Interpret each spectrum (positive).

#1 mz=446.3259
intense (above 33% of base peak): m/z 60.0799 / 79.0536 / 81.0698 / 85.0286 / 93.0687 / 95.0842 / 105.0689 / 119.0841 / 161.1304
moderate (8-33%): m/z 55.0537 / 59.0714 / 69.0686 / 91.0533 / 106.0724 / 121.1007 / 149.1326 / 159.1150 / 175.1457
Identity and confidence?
Composition C27H44NO4+; not identified further. Observed at 1.5 min.
Peak formulas, by exact mass: 55.0537: C4H7+; 60.0799: C3H10N+; 69.0686: C5H9+; 79.0536: C6H7+; 81.0698: C6H9+; 85.0286: C4H5O2+; 91.0533: C7H7+; 93.0687: C7H9+; 95.0842: C7H11+; 105.0689: C8H9+; 119.0841: C9H11+; 121.1007: C9H13+; 149.1326: C11H17+

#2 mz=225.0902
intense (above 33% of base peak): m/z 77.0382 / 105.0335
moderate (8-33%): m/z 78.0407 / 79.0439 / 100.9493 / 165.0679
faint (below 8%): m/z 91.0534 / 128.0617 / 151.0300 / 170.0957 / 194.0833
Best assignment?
C15H13O2+; most likely C15H12O2 as [M+H]+. No structure assigned. Observed at 1.5 min.
Possible structures for C15H12O2 [M+H]+ (probability): Dibenzoylmethane, O=C(CC(=O)c1ccccc1)c1ccccc1, p=43%; 2-Hydroxychalcone, O=C(C=Cc1ccccc1O)c1ccccc1, p=4%; none of these, p=53%
Peak formulas, by exact mass: 77.0382: C6H5+; 91.0534: C7H7+; 105.0335: C7H5O+

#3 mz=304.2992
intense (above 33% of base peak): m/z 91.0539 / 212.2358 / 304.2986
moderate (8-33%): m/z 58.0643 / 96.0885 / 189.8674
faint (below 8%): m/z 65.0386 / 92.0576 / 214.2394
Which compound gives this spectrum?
Benzododecinium, CCCCCCCCCCCC[N+](C)(C)Cc1ccccc1 or a close isomer (C21H38N, [M]+). Observed at 1.5 min.
Possible structures for C21H38N [M]+ (probability): Benzododecinium, CCCCCCCCCCCC[N+](C)(C)Cc1ccccc1, p=94%; none of these, p=6%
Peak formulas, by exact mass: 58.0643: C3H8N+; 65.0386: C5H5+; 91.0539: C7H7+; 212.2358: C14H30N+; 304.2986: precursor

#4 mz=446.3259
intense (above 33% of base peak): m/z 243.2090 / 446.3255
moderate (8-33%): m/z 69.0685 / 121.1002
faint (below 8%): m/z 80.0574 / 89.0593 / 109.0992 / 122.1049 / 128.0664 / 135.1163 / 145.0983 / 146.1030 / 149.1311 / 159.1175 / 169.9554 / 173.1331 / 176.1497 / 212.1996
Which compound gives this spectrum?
Composition C27H44NO4+; not identified further. Observed at 1.6 min.
Peak formulas, by exact mass: 121.1002: C9H13+; 135.1163: C10H15+; 149.1311: C11H17+; 212.1996: C13H26NO+; 243.2090: C18H27+; 446.3255: precursor

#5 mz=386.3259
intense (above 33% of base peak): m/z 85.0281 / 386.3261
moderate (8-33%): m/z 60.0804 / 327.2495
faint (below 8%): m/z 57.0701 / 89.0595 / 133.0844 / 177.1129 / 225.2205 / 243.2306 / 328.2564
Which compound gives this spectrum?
Level 3: CAR 15:0 | C22H43NO4 | [M+H]+. Observed at 1.6 min.
Peak formulas, by exact mass: 57.0701: C4H9+; 60.0804: C3H10N+; 85.0281: C4H5O2+; 225.2205: C15H29O+; 243.2306: C15H31O2+; 386.3261: precursor

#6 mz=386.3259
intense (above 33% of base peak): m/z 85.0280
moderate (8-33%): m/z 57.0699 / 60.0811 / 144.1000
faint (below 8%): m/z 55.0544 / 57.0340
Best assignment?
Composition C22H44NO4+; not identified further. Observed at 1.6 min.
Peak formulas, by exact mass: 55.0544: C4H7+; 57.0340: C3H5O+; 57.0699: C4H9+; 60.0811: C3H10N+; 85.0280: C4H5O2+

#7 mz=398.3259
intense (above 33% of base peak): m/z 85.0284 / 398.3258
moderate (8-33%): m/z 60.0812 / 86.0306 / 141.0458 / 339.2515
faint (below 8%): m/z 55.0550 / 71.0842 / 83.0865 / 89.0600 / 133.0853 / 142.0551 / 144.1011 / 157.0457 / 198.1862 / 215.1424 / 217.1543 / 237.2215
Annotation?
[M+H]+ of CAR 16:1, C23H43NO4 (rule-based lipid annotation). Observed at 1.7 min.
Peak formulas, by exact mass: 55.0550: C4H7+; 60.0812: C3H10N+; 85.0284: C4H5O2+; 144.1011: C7H14NO2+; 215.1424: C15H19O+; 237.2215: C16H29O+; 339.2515: C20H35O4+; 398.3258: precursor

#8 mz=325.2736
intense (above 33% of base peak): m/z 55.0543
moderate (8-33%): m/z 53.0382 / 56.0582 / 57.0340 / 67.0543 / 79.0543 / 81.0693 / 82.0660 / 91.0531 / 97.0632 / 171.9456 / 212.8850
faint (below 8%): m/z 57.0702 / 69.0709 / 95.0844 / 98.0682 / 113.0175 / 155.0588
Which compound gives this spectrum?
Composition C20H37O3+; not identified further. Possibly formed in the source. Observed at 1.8 min.
Peak formulas, by exact mass: 53.0382: C4H5+; 55.0543: C4H7+; 57.0340: C3H5O+; 57.0702: C4H9+; 67.0543: C5H7+; 79.0543: C6H7+; 81.0693: C6H9+; 91.0531: C7H7+; 95.0844: C7H11+

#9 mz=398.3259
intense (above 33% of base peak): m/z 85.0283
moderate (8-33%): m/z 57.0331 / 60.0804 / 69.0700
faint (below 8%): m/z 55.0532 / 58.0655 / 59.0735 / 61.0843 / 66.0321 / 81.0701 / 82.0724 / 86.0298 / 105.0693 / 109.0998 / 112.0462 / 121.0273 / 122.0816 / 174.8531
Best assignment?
Composition C23H44NO4+; not identified further. Observed at 1.8 min.
Peak formulas, by exact mass: 55.0532: C4H7+; 57.0331: C3H5O+; 58.0655: C3H8N+; 60.0804: C3H10N+; 69.0700: C5H9+; 81.0701: C6H9+; 85.0283: C4H5O2+; 105.0693: C8H9+; 109.0998: C8H13+; 121.0273: C7H5O2+; 122.0816: C4H12NO3+

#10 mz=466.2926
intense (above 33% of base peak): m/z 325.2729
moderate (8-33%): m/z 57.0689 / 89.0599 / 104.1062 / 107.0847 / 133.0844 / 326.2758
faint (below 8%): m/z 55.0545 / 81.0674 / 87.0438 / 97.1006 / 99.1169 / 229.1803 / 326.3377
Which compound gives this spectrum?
Lipid: LPE 17:1 (C22H44NO7P, [M+H]+). Observed at 1.9 min.
Peak formulas, by exact mass: 55.0545: C4H7+; 57.0689: C4H9+; 87.0438: C4H7O2+; 89.0599: C4H9O2+; 97.1006: C7H13+; 99.1169: C7H15+; 107.0847: C8H11+; 325.2729: C20H37O3+

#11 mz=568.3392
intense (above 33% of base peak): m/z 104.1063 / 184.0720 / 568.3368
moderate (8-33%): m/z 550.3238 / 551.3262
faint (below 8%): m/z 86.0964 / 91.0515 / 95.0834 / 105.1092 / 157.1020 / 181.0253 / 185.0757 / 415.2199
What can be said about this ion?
[M+H]+ of LPC 22:6, C30H50NO7P (rule-based lipid annotation). Observed at 1.9 min.
Peak formulas, by exact mass: 86.0964: C5H12N+; 104.1063: C5H14NO+; 181.0253: C5H10O5P+; 184.0720: C5H15NO4P+; 568.3368: precursor

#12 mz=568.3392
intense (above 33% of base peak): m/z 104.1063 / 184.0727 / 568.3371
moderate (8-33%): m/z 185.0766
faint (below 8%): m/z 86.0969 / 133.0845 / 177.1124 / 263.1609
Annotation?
[M+H]+ of LPC 22:6, C30H50NO7P (rule-based lipid annotation). Observed at 1.9 min.
Peak formulas, by exact mass: 86.0969: C5H12N+; 104.1063: C5H14NO+; 184.0727: C5H15NO4P+; 568.3371: precursor

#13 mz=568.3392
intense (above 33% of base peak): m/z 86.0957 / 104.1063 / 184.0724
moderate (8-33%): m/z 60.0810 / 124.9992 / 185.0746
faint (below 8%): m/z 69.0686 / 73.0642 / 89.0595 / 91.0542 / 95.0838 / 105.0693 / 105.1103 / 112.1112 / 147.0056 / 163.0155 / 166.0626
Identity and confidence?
lysophosphatidylcholine; LPC 22:6; C30H50NO7P; [M+H]+. Double-bond position and branching are not determined. Observed at 1.9 min.
Peak formulas, by exact mass: 60.0810: C3H10N+; 73.0642: C4H9O+; 86.0957: C5H12N+; 91.0542: C7H7+; 104.1063: C5H14NO+; 105.0693: C8H9+; 112.1112: C7H14N+; 124.9992: C2H6O4P+; 147.0056: CH8O6P+; 163.0155: C5H8O4P+; 166.0626: C5H13NO3P+; 184.0724: C5H15NO4P+

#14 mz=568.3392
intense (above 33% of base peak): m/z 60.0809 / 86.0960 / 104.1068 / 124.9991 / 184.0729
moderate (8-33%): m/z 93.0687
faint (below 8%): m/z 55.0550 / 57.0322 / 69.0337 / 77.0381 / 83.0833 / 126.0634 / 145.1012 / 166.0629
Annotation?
LPC 22:6, C30H50NO7P, [M+H]+; lysophosphatidylcholine by its class-specific fragments. Observed at 1.9 min.
Peak formulas, by exact mass: 55.0550: C4H7+; 60.0809: C3H10N+; 69.0337: C4H5O+; 77.0381: C6H5+; 86.0960: C5H12N+; 93.0687: C7H9+; 104.1068: C5H14NO+; 124.9991: C2H6O4P+; 145.1012: C11H13+; 166.0629: C5H13NO3P+; 184.0729: C5H15NO4P+

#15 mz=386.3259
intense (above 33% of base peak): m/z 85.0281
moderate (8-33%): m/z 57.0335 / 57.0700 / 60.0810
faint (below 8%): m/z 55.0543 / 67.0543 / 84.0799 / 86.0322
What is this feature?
Composition C22H44NO4+; not identified further. Observed at 1.9 min.
Peak formulas, by exact mass: 55.0543: C4H7+; 57.0335: C3H5O+; 57.0700: C4H9+; 60.0810: C3H10N+; 67.0543: C5H7+; 84.0799: C5H10N+; 85.0281: C4H5O2+

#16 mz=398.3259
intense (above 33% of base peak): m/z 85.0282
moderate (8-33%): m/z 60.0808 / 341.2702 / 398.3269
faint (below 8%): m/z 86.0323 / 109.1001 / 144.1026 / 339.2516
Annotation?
Level 3: CAR 16:1 | C23H43NO4 | [M+H]+. Double-bond position and branching are not determined. Observed at 1.9 min.
Peak formulas, by exact mass: 60.0808: C3H10N+; 85.0282: C4H5O2+; 109.1001: C8H13+; 339.2516: C20H35O4+; 398.3269: precursor

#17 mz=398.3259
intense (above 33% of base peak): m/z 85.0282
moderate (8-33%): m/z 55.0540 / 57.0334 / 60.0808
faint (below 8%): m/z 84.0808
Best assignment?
Composition C23H44NO4+; not identified further. Observed at 1.9 min.
Peak formulas, by exact mass: 55.0540: C4H7+; 57.0334: C3H5O+; 60.0808: C3H10N+; 84.0808: C5H10N+; 85.0282: C4H5O2+

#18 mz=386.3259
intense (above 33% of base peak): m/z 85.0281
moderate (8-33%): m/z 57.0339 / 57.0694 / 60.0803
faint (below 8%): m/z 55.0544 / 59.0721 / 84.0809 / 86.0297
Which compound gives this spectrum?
Composition C22H44NO4+; not identified further. Observed at 1.9 min.
Peak formulas, by exact mass: 55.0544: C4H7+; 57.0339: C3H5O+; 57.0694: C4H9+; 60.0803: C3H10N+; 84.0809: C5H10N+; 85.0281: C4H5O2+

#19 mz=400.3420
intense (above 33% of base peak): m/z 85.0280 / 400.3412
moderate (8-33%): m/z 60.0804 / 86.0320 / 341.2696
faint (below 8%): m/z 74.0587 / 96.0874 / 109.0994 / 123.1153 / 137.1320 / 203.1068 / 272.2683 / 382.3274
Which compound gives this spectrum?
acylcarnitine; CAR 16:0; C23H45NO4; [M+H]+. Observed at 1.9 min.
Peak formulas, by exact mass: 60.0804: C3H10N+; 85.0280: C4H5O2+; 137.1320: C10H17+; 400.3412: precursor

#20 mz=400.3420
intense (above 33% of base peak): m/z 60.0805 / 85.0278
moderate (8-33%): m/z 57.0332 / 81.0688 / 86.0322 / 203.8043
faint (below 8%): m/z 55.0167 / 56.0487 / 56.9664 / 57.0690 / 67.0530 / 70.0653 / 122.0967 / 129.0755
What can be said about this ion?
Composition C23H46NO4+; not identified further. Observed at 1.9 min.
Peak formulas, by exact mass: 55.0167: C3H3O+; 56.0487: C3H6N+; 57.0332: C3H5O+; 57.0690: C4H9+; 60.0805: C3H10N+; 67.0530: C5H7+; 70.0653: C4H8N+; 81.0688: C6H9+; 85.0278: C4H5O2+; 122.0967: C8H12N+

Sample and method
Species: Tunicata
Mass spectrometer: 6545 Q-TOF LC/MS
Preparation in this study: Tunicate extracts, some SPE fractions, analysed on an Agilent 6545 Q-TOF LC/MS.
Method: Agilent 6545 Q-TOF LC/MS
Material: tunicate
Data set: South African Tunicate 2018 collection in Algoa Bay
